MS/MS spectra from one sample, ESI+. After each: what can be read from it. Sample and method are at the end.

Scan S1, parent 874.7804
- big peaks, above 30% of base peak: 575.5027 [C37H67O4+], 689.6422 [C45H85O4+], 874.7797 [C55H104NO6+ (precursor)]
- mid-size peaks, 10-30%: 577.5174 [C37H69O4+], 601.5184 [C39H69O4+], 603.5292
- small peaks, below 10%: 857.7516
triacylglycerol; TG 52:3; C55H100O6; [M+NH4]+. Retention 15.6 min.

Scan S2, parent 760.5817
- big peaks, above 30% of base peak: 760.5819 [C42H83NO8P+ (precursor)]
- mid-size peaks, 10-30%: 184.0738 [C5H15NO4P+]
- small peaks, below 10%: 281.0521, 341.0198, 355.0707, 371.1023, 372.0603, 505.1049, 575.5049 [C37H67O4+], 606.5636
[M+H]+ of PC 34:1, C42H82NO8P (rule-based lipid annotation). Retention 17.9 min.

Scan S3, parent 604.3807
- big peaks, above 30% of base peak: 263.1635 [C16H23O3+], 604.3809 [C34H54NO8+ (precursor)]
- mid-size peaks, 10-30%: 177.1272 [C12H17O+], 207.1012 [C12H15O3+], 475.2304 [C26H35O8+]
- small peaks, below 10%: 87.0454, 121.0647 [C8H9O+], 161.0959, 163.0748 [C10H11O2+], 219.1376 [C14H19O2+], 531.2926 [C30H43O8+ (C4H11N lost)], 587.3539
Cc1cc(CCC(=O)OCCOCCOCCOC(=O)CCc2cc(C)c(O)c(C(C)(C)C)c2)cc(C(C)(C)C)c1O or a close isomer (C34H50O8, [M+NH4]+). Estimated probability 0.96. Retention 19.1 min.
Structure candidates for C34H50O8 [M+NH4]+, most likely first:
- Cc1cc(CCC(=O)OCCOCCOCCOC(=O)CCc2cc(C)c(O)c(C(C)(C)C)c2)cc(C(C)(C)C)c1O (42%)
- Cc1cc(O)c(C(C)(C)C)cc1CCC(=O)OCCOCCOCCOC(=O)CCc1cc(C(C)(C)C)c(O)cc1C (5%)
- none of these (53%)

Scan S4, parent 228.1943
- big peaks, above 30% of base peak: 95.0867 [C7H11+], 175.1484 [C13H19+ (2 H2O + NH3 lost)], 193.1588 [C13H21O+ (H2O + NH3 lost)], 211.1681 [C13H23O2+ (NH3 lost)], 228.1957 [C13H26NO2+ (precursor)]
- mid-size peaks, 10-30%: 55.0580, 67.0570, 81.0721, 109.1017 [C8H13+], 133.1029, 149.0578
- small peaks, below 10%: 69.0715, 79.0551 [C6H7+], 83.0865 [C6H11+], 97.1008 [C7H13+], 105.0346, 119.0853 [C9H11+], 137.0981, 147.1155, 149.1336 [C11H17+ (C2H9NO2 lost)], 151.1507, 211.0982
Ion formula C13H26NO2+; adduct and structure open. Estimated probability 1.00. Retention 18.4 min.

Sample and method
Source: Mus musculus
Method: positive ion mode
Health: diabetic
Material: Sciatic Nerve
Genotype: db/db diabetic
Title: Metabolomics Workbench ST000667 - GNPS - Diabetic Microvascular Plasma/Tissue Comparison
